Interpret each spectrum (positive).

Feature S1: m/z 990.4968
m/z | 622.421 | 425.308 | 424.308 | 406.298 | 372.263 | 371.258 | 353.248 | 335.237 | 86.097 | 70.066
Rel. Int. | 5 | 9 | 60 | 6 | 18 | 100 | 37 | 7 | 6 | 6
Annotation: Ion formula C48H80NO16S2+; adduct and structure open. Another ion of the same compound would help confirm this. Elutes at 3.7 min.
Peaks:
  371.258: C24H35O3+
  353.248: C24H33O2+
  335.237: C24H31O+
  86.097: C5H12N+
  70.066: C4H8N+

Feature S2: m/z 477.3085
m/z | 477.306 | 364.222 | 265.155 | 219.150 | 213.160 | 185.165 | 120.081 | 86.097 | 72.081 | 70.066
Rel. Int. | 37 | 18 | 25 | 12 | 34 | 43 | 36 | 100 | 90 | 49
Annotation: Ion C25H41N4O5+, likely [M+H]+ of C25H40N4O5; structure open. Elutes at 2.9 min.
Peaks:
  477.306: C25H41N4O5+ (precursor)
  364.222: C19H30N3O4+
  265.155: C14H21N2O3+
  219.150: C13H19N2O+
  213.160: C11H21N2O2+
  185.165: C10H21N2O+
  86.097: C5H12N+
  72.081: C4H10N+
  70.066: C4H8N+

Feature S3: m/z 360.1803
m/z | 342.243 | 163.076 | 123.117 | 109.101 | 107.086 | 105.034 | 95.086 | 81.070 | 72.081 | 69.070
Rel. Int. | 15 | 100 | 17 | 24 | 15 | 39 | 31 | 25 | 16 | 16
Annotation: Ion C20H26NO5+, likely [M+NH4]+ of C20H22O5; structure open. Elutes at 3.8 min.
Peaks:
  163.076: C10H11O2+
  123.117: C9H15+
  109.101: C8H13+
  107.086: C8H11+
  105.034: C7H5O+
  95.086: C7H11+
  81.070: C6H9+
  69.070: C5H9+
Ranked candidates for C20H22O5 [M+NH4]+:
  Di(propylene glycol) dibenzoate, CC(COCC(C)OC(=O)c1ccccc1)OC(=O)c1ccccc1 (0.30)
  2-(2-benzoyloxypropoxy)propyl benzoate, CC(COC(=O)c1ccccc1)OCC(C)OC(=O)c1ccccc1 (0.15)
  2-(1-benzoyloxypropan-2-yloxy)propyl benzoate, CC(COC(=O)c1ccccc1)OC(C)COC(=O)c1ccccc1 (0.06)
  3-(3-benzoyloxypropoxy)propyl benzoate, O=C(OCCCOCCCOC(=O)c1ccccc1)c1ccccc1 (0.05)
  other (0.44)

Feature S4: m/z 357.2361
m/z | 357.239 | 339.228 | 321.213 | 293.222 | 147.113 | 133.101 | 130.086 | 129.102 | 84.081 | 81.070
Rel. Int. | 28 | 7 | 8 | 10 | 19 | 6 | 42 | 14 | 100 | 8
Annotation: Ion C18H33N2O5+, likely [M+H]+ of C18H32N2O5; structure open. Elutes at 3.4 min.
Peaks:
  357.239: C18H33N2O5+ (precursor)
  339.228: C18H31N2O4+ (H2O lost)
  293.222: C17H29N2O2+ (CH2O2 + H2O lost)
  147.113: C6H15N2O2+
  133.101: C10H13+
  130.086: C6H12NO2+
  129.102: C6H13N2O+
  84.081: C5H10N+
  81.070: C6H9+

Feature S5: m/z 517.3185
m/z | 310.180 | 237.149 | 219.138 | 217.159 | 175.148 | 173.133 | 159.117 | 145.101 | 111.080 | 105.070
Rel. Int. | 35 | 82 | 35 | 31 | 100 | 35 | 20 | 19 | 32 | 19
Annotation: Ion C30H45O7+, likely [M+H]+ of C30H44O7; structure open. Elutes at 4.0 min.
Peaks:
  310.180: C17H26O5+•
  237.149: C14H21O3+
  219.138: C14H19O2+
  217.159: C15H21O+
  175.148: C13H19+
  173.133: C13H17+
  159.117: C12H15+
  145.101: C11H13+
  111.080: C7H11O+
  105.070: C8H9+

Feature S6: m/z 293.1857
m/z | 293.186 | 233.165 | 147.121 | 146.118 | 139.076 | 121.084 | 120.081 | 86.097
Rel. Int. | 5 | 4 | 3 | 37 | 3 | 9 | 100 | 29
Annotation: Ion C16H25N2O3+, likely [M+H]+ of C16H24N2O3; structure open. Elutes at 2.8 min.
Peaks:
  293.186: C16H25N2O3+ (precursor)
  233.165: C14H21N2O+ (C2H4O2 lost)
  146.118: C7H16NO2+
  86.097: C5H12N+
Ranked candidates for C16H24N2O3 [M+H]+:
  COC(=O)C(CC(C)C)NC(=O)C(N)Cc1ccccc1 (0.46)
  COC(=O)C(Cc1ccccc1)NC(=O)C(N)CC(C)C (0.07)
  CCC(C)C(NC(=O)C(N)Cc1ccccc1)C(=O)OC (in silico) (0.03)
  other (0.44)

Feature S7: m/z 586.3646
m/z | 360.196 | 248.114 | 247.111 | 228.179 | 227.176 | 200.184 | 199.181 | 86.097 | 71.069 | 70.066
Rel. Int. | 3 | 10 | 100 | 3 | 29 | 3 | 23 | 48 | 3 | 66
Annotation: Ion C28H52N5O6S+, likely [M+H]+ of C28H51N5O6S; structure open. Likely class: Polypeptides. Elutes at 3.0 min.
Peaks:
  227.176: C12H23N2O2+
  199.181: C11H23N2O+
  86.097: C5H12N+
  70.066: C4H8N+

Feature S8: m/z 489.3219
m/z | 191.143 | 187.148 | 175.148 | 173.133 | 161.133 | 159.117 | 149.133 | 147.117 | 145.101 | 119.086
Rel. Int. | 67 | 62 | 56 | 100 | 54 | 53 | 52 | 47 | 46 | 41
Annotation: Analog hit: ilexgeninA | CC1CCC2(C(=O)O)CCC3(C)C(=CCC4C5(C)CCC(O)C(C)(C(=O)O)C5CCC43C)C2C1(C)O | [M+H]+ | delta -14.0157 | -CH2. So [M+H]+ of C29H44O6. The scaffold is a hypothesis. Elutes at 4.0 min.
Peaks:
  187.148: C14H19+
  175.148: C13H19+
  173.133: C13H17+
  161.133: C12H17+
  159.117: C12H15+
  149.133: C11H17+
  147.117: C11H15+
  145.101: C11H13+
  119.086: C9H11+

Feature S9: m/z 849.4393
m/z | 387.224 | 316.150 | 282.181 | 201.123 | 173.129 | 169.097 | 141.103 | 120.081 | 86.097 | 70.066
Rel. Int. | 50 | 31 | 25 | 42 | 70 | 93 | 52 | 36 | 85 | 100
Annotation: Ion formula C39H61N8O13+; adduct and structure open. Elutes at 3.0 min.
Peaks:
  282.181: C14H24N3O3+
  201.123: C9H17N2O3+
  173.129: C8H17N2O2+
  169.097: C8H13N2O2+
  141.103: C7H13N2O+
  86.097: C5H12N+
  70.066: C4H8N+

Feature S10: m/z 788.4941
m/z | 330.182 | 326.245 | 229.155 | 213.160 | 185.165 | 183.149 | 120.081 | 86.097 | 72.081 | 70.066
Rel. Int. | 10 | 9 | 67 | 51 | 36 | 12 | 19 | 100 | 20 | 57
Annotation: Ion C40H66N7O9+, likely [M+H]+ of C40H65N7O9; structure open. Likely class: Polypeptides. Elutes at 3.4 min.
Peaks:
  330.182: C18H24N3O3+
  326.245: C17H32N3O3+
  229.155: C11H21N2O3+
  213.160: C11H21N2O2+
  185.165: C10H21N2O+
  183.149: C10H19N2O+
  86.097: C5H12N+
  72.081: C4H10N+
  70.066: C4H8N+

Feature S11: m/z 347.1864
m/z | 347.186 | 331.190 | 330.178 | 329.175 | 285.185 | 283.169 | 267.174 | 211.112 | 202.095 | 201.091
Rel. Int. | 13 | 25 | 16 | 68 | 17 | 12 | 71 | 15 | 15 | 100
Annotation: Ion formula C20H27O5+; adduct and structure open. Elutes at 3.4 min.
Peaks:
  347.186: C20H27O5+ (precursor)
  329.175: C20H25O4+ (H2O lost)
  285.185: C19H25O2+ (CH2O3 lost)
  283.169: C19H23O2+ (CH2O2 + H2O lost)
  267.174: C19H23O+ (CH4O4 lost)
  211.112: C15H15O+
  201.091: C13H13O2+

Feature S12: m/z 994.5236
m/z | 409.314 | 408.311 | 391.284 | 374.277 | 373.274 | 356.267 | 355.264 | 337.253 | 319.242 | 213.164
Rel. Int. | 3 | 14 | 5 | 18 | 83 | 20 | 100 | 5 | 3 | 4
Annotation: Ion formula C48H84NO16S2+; adduct and structure open. Another ion of the same compound would help confirm this. Elutes at 3.7 min.
Peaks:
  408.311: C24H42NO4+
  391.284: C24H39O4+
  373.274: C24H37O3+
  355.264: C24H35O2+
  337.253: C24H33O+

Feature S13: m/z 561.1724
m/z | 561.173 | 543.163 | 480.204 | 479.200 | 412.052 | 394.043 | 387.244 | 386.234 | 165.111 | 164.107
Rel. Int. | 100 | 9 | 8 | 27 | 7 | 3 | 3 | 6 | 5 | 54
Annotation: Ion formula C27H33N2O7S2+; adduct and structure open. Elutes at 3.7 min.
Peaks:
  561.173: C27H33N2O7S2+ (precursor)
  543.163: C27H31N2O6S2+ (H2O lost)
  479.200: C27H31N2O4S+ (H2O3S lost)
  394.043: C17H16NO6S2+
  387.244: C26H31N2O+
  164.107: C10H14NO+
Ranked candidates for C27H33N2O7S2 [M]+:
  patent blue V, CCN(CC)c1ccc(C(=C2C=CC(=[N+](CC)CC)C=C2)c2cc(O)c(S(=O)(=O)O)cc2S(=O)(=O)O)cc1 (0.23)
  other (0.77)

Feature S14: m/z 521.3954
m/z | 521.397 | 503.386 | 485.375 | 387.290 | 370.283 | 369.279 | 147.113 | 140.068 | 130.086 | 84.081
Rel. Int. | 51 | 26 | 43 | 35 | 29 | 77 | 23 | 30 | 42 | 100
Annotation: Ion C30H53N2O5+, likely [M+H]+ of C30H52N2O5; structure open. Elutes at 4.0 min.
Peaks:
  521.397: C30H53N2O5+ (precursor)
  503.386: C30H51N2O4+ (H2O lost)
  485.375: C30H49N2O3+ (2 H2O lost)
  387.290: C25H39O3+
  147.113: C6H15N2O2+
  130.086: C6H12NO2+
  84.081: C5H10N+

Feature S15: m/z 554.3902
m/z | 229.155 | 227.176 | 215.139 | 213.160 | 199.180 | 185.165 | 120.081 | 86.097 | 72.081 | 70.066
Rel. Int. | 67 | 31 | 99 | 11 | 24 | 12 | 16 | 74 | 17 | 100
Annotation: Ion C28H52N5O6+, likely [M+H]+ of C28H51N5O6; structure open. Likely class: Polypeptides. Elutes at 3.2 min.
Peaks:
  229.155: C11H21N2O3+
  227.176: C12H23N2O2+
  215.139: C10H19N2O3+
  213.160: C11H21N2O2+
  199.180: C11H23N2O+
  185.165: C10H21N2O+
  86.097: C5H12N+
  72.081: C4H10N+
  70.066: C4H8N+

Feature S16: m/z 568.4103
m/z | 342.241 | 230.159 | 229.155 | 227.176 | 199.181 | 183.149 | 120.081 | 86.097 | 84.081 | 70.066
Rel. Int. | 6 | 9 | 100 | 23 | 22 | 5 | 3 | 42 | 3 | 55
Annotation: Ion C29H54N5O6+, likely [M+H]+ of C29H53N5O6; structure open. Elutes at 3.4 min.
Peaks:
  229.155: C11H21N2O3+
  227.176: C12H23N2O2+
  199.181: C11H23N2O+
  183.149: C10H19N2O+
  86.097: C5H12N+
  70.066: C4H8N+

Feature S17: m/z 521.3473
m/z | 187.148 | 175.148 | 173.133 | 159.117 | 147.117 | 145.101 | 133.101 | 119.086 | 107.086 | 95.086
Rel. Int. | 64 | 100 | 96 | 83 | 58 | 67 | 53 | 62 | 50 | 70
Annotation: Ion C30H49O7+, likely [M+H]+ of C30H48O7; structure open. Elutes at 3.7 min.
Peaks:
  187.148: C14H19+
  175.148: C13H19+
  173.133: C13H17+
  159.117: C12H15+
  147.117: C11H15+
  145.101: C11H13+
  133.101: C10H13+
  119.086: C9H11+
  107.086: C8H11+
  95.086: C7H11+

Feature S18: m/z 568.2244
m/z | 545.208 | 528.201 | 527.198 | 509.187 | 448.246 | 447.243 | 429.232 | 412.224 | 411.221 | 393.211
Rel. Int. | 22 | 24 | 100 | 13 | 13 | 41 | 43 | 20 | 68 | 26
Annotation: Not annotated. Elutes at 3.7 min.

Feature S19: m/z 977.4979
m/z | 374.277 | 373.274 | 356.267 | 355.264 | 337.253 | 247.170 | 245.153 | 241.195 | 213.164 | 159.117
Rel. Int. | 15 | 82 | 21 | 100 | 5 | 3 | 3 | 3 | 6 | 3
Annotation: Ion formula C48H81O16S2+; adduct and structure open. Elutes at 3.7 min.
Peaks:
  373.274: C24H37O3+
  355.264: C24H35O2+
  337.253: C24H33O+
  213.164: C16H21+
Ranked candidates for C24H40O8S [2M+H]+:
  Cholic acid 3-sulfate, CC(CCC(=O)O)C1CCC2C3C(O)CC4CC(OS(=O)(=O)O)CCC4(C)C3CC(O)C12C (0.13)
  other (0.87)

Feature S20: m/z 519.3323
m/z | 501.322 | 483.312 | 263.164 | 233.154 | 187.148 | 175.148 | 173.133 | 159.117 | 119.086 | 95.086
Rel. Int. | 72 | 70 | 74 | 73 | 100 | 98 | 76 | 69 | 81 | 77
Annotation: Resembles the [M+H-H2O]+ spectrum of Arjungenin (CC1(C)CCC2(C(=O)O)CCC3(C)C(=CCC4C5(C)CC(O)C(O)C(C)(CO)C5CCC43C)C2C1O, m/z 487.3418); the precursor differs by +O2. That gives C30H47O7+. The link is tentative. Elutes at 3.8 min.
Peaks:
  501.322: C30H45O6+ (H2O lost)
  483.312: C30H43O5+ (2 H2O lost)
  233.154: C15H21O2+
  187.148: C14H19+
  175.148: C13H19+
  173.133: C13H17+
  159.117: C12H15+
  119.086: C9H11+
  95.086: C7H11+

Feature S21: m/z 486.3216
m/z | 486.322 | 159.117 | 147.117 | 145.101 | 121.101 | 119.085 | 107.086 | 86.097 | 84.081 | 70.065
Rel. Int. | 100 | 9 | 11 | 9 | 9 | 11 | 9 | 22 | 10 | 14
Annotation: Best formula C29H43NO5 as [M+H]+; not identified further. Elutes at 3.4 min.
Peaks:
  486.322: C29H44NO5+ (precursor)
  159.117: C12H15+
  147.117: C11H15+
  145.101: C11H13+
  121.101: C9H13+
  119.085: C9H11+
  107.086: C8H11+
  86.097: C5H12N+
  84.081: C5H10N+
  70.065: C4H8N+

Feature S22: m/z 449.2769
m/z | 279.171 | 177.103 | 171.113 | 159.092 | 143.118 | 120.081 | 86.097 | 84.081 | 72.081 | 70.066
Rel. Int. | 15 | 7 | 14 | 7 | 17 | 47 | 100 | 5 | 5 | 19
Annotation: Ion C23H37N4O5+, likely [M+H]+ of C23H36N4O5; structure open. Elutes at 3.0 min.
Peaks:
  279.171: C15H23N2O3+
  177.103: C10H13N2O+
  171.113: C8H15N2O2+
  159.092: C10H11N2+
  143.118: C7H15N2O+
  86.097: C5H12N+
  84.081: C5H10N+
  72.081: C4H10N+
  70.066: C4H8N+

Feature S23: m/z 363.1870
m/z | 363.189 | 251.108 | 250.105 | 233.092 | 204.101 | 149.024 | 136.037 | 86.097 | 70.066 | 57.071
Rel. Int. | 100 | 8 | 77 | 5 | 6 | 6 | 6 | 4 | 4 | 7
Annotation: Ion C17H28N2NaO5+, likely [M+Na]+ of C17H28N2O5; structure open. Elutes at 3.5 min.
Peaks:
  363.189: C17H28N2NaO5+ (precursor)
  250.105: C11H17NNaO4+
  204.101: C10H15NNaO2+
  149.024: C8H5O3+
  136.037: C5H7NNaO2+
  86.097: C5H12N+
  70.066: C4H8N+
  57.071: C4H9+

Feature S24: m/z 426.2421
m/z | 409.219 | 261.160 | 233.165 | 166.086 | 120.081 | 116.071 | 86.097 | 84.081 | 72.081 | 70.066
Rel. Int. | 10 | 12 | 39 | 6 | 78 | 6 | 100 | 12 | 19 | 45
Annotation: Ion C24H32N3O4+, likely [M+H]+ of C24H31N3O4; structure open. Elutes at 3.0 min.
Peaks:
  261.160: C15H21N2O2+
  233.165: C14H21N2O+
  166.086: C9H12NO2+
  116.071: C5H10NO2+
  86.097: C5H12N+
  84.081: C5H10N+
  72.081: C4H10N+
  70.066: C4H8N+
Ranked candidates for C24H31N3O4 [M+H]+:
  Ile-Phe-Phe, CCC(C)C(N)C(=O)NC(Cc1ccccc1)C(=O)NC(Cc1ccccc1)C(=O)O (0.44)
  Leu-Phe-Phe, CC(C)CC(N)C(=O)NC(Cc1ccccc1)C(=O)NC(Cc1ccccc1)C(=O)O (0.09)
  other (0.47)

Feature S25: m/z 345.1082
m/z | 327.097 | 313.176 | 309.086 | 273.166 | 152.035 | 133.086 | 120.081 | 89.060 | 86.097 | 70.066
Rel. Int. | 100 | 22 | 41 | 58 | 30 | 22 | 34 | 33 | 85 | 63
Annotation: Ion C17H17N2O6+, likely [M+H]+ of C17H16N2O6; structure open. Elutes at 3.0 min.
Peaks:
  327.097: C17H15N2O5+ (H2O lost)
  309.086: C17H13N2O4+ (2 H2O lost)
  152.035: C7H6NO3+
  89.060: C4H9O2+
  70.066: C4H8N+

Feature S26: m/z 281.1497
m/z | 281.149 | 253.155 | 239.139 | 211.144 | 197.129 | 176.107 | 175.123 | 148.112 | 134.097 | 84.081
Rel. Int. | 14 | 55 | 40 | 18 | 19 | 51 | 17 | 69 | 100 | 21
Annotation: Ion formula C14H21N2O4+; adduct and structure open. Likely class: Carboxylic acids and derivatives. Elutes at 2.9 min.
Peaks:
  281.149: C14H21N2O4+ (precursor)
  253.155: C13H21N2O3+ (CO lost)
  239.139: C12H19N2O3+ (C2H2O lost)
  211.144: C11H19N2O2+ (C3H2O2 lost)
  197.129: C10H17N2O2+ (C4H4O2 lost)
  176.107: C11H14NO+
  175.123: C11H15N2+
  148.112: C10H14N+
  134.097: C9H12N+
  84.081: C5H10N+
Ranked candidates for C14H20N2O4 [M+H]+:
  CC(=O)NC(CCCCn1c(C)ccc1C=O)C(=O)O (in silico) (0.14)
  CC(=O)NC1C=CC(CCC(NC(C)=O)C(=O)O)C=C1 (0.09)
  CC(=O)NC(CCCCn1cccc1C(C)=O)C(=O)O (in silico) (0.04)
  other (0.73)

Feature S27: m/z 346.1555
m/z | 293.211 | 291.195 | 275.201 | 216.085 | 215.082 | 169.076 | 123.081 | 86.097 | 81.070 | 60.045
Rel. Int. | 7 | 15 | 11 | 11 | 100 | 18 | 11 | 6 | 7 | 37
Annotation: Ion C21H20N3O2+, likely [M+H]+ of C21H19N3O2; structure open. Elutes at 3.2 min.
Peaks:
  215.082: C12H11N2O2+
  169.076: C11H9N2+
  123.081: C8H11O+
  86.097: C5H12N+
  81.070: C6H9+
  60.045: C2H6NO+
Ranked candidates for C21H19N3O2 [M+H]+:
  O=C(O)C1Cc2c([nH]c3ccccc23)C(Cc2c[nH]c3ccccc23)N1 (0.48)
  O=C(O)C1Cc2c([nH]c3ccccc23)C(Cc2cc3ccccc3[nH]2)N1 (0.07)
  O=C1NC(Cc2c[nH]c3ccccc23)C(=O)N2Cc3ccccc3CC12 (0.03)
  other (0.42)

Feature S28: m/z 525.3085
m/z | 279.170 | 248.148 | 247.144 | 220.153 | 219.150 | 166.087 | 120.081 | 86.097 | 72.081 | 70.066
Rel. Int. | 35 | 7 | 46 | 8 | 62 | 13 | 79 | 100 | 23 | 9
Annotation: Ion C29H41N4O5+, likely [M+H]+ of C29H40N4O5; structure open. Elutes at 3.3 min.
Peaks:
  279.170: C15H23N2O3+
  247.144: C14H19N2O2+
  219.150: C13H19N2O+
  166.087: C9H12NO2+
  86.097: C5H12N+
  72.081: C4H10N+
  70.066: C4H8N+
Ranked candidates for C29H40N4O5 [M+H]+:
  CC(C)CC(NC(=O)C(NC(=O)C(N)Cc1ccccc1)C(C)C)C(=O)NC(Cc1ccccc1)C(=O)O (in silico) (0.18)
  CCC(C)C(NC(=O)C(NC(=O)C(N)Cc1ccccc1)C(C)C)C(=O)NC(Cc1ccccc1)C(=O)O (in silico) (0.05)
  other (0.77)

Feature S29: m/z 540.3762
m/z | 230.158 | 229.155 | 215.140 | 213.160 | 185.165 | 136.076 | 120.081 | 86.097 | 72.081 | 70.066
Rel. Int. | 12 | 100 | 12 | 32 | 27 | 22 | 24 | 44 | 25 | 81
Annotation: Ion C27H50N5O6+, likely [M+H]+ of C27H49N5O6; structure open. Elutes at 2.9 min.
Peaks:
  229.155: C11H21N2O3+
  215.140: C10H19N2O3+
  213.160: C11H21N2O2+
  185.165: C10H21N2O+
  136.076: C8H10NO+
  86.097: C5H12N+
  72.081: C4H10N+
  70.066: C4H8N+

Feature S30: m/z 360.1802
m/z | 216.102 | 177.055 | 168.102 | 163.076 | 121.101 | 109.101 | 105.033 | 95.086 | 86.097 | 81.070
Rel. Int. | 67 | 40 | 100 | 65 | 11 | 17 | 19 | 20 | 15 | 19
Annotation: Ion formula C20H26NO5+; adduct and structure open. Elutes at 3.4 min.
Peaks:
  216.102: C13H14NO2+
  177.055: C10H9O3+
  168.102: C9H14NO2+
  163.076: C10H11O2+
  121.101: C9H13+
  109.101: C8H13+
  105.033: C7H5O+
  95.086: C7H11+
  86.097: C5H12N+
  81.070: C6H9+

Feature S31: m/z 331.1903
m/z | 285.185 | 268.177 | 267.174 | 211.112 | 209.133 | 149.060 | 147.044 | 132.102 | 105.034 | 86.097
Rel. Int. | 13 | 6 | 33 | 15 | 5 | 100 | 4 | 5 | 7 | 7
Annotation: Ion formula C20H27O4+; adduct and structure open. Elutes at 3.3 min.
Peaks:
  285.185: C19H25O2+ (CH2O2 lost)
  267.174: C19H23O+ (CH2O2 + H2O lost)
  211.112: C15H15O+
  209.133: C16H17+
  149.060: C9H9O2+
  147.044: C9H7O2+
  105.034: C7H5O+

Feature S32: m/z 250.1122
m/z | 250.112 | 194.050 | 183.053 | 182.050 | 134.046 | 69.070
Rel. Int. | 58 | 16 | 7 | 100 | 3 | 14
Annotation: Ion formula C11H16N5S+; adduct and structure open. Elutes at 3.6 min.
Peaks:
  250.112: C11H16N5S+ (precursor)
  194.050: C7H8N5S+ (C4H8 lost)
  182.050: C6H8N5S+ (C5H8 lost)
  69.070: C5H9+

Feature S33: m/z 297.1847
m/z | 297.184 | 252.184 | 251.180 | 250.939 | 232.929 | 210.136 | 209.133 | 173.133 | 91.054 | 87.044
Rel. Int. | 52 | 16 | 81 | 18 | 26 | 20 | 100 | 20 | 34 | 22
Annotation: Ion formula C20H25O2+; adduct and structure open. Elutes at 3.6 min.
Peaks:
  297.184: C20H25O2+ (precursor)
  251.180: C19H23+ (CH2O2 lost)
  209.133: C16H17+ (C4H8O2 lost)
  173.133: C13H17+
  91.054: C7H7+
  87.044: C4H7O2+
Ranked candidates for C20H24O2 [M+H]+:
  CC(C)c1ccc2c(c1)CCC1C3=C(CCC21C)C(=O)OC3 (0.29)
  other (0.71)

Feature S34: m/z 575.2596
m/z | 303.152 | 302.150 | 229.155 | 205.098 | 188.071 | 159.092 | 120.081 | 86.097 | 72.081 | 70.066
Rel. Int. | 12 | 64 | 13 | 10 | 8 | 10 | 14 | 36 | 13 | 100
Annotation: Ion formula C30H35N6O6+; adduct and structure open. Elutes at 3.1 min.
Peaks:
  302.150: C16H20N3O3+
  229.155: C11H21N2O3+
  205.098: C11H13N2O2+
  188.071: C11H10NO2+
  159.092: C10H11N2+
  86.097: C5H12N+
  72.081: C4H10N+
  70.066: C4H8N+

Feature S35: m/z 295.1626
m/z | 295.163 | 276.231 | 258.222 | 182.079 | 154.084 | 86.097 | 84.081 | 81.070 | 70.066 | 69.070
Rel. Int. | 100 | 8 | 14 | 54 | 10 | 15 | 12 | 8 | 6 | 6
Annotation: Ion C13H24N2NaO4+, likely [M+Na]+ of C13H24N2O4; structure open. Elutes at 3.0 min.
Peaks:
  295.163: C13H24N2NaO4+ (precursor)
  182.079: C7H13NNaO3+
  154.084: C6H13NNaO2+
  86.097: C5H12N+
  84.081: C5H10N+
  81.070: C6H9+
  70.066: C4H8N+
  69.070: C5H9+

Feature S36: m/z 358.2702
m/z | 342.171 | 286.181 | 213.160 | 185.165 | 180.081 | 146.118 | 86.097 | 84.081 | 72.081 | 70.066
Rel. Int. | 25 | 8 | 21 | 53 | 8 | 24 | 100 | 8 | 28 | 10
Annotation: Ion C18H36N3O4+, likely [M+H]+ of C18H35N3O4; structure open. Elutes at 3.0 min.
Peaks:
  213.160: C11H21N2O2+
  185.165: C10H21N2O+
  180.081: C13H10N+
  146.118: C7H16NO2+
  86.097: C5H12N+
  84.081: C5H10N+
  72.081: C4H10N+
  70.066: C4H8N+

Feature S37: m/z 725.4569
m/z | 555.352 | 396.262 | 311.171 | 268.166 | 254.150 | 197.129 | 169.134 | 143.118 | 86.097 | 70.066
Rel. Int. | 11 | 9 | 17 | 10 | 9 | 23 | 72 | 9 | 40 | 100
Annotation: Ion C34H61N8O9+, likely [M+H]+ of C34H60N8O9; structure open. Elutes at 3.1 min.
Peaks:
  268.166: C13H22N3O3+
  254.150: C12H20N3O3+
  197.129: C10H17N2O2+
  169.134: C9H17N2O+
  143.118: C7H15N2O+
  86.097: C5H12N+
  70.066: C4H8N+

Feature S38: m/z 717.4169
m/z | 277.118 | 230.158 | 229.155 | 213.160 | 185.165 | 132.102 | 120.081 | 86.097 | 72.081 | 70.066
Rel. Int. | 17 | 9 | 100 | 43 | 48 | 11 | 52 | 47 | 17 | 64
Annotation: Ion C36H57N6O9+, likely [M+H]+ of C36H56N6O9; structure open. Elutes at 3.1 min.
Peaks:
  229.155: C11H21N2O3+
  213.160: C11H21N2O2+
  185.165: C10H21N2O+
  132.102: C6H14NO2+
  86.097: C5H12N+
  72.081: C4H10N+
  70.066: C4H8N+

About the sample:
Organism or sample type: Mus musculus
Acquired on: Q Exactive
Study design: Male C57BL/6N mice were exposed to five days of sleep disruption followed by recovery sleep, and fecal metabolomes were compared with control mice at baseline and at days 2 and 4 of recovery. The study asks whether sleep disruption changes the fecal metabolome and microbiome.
Method: C18 UHPLC, Q Exactive, positive mode
Strain: C57BL/6N
Material: feces
Dataset: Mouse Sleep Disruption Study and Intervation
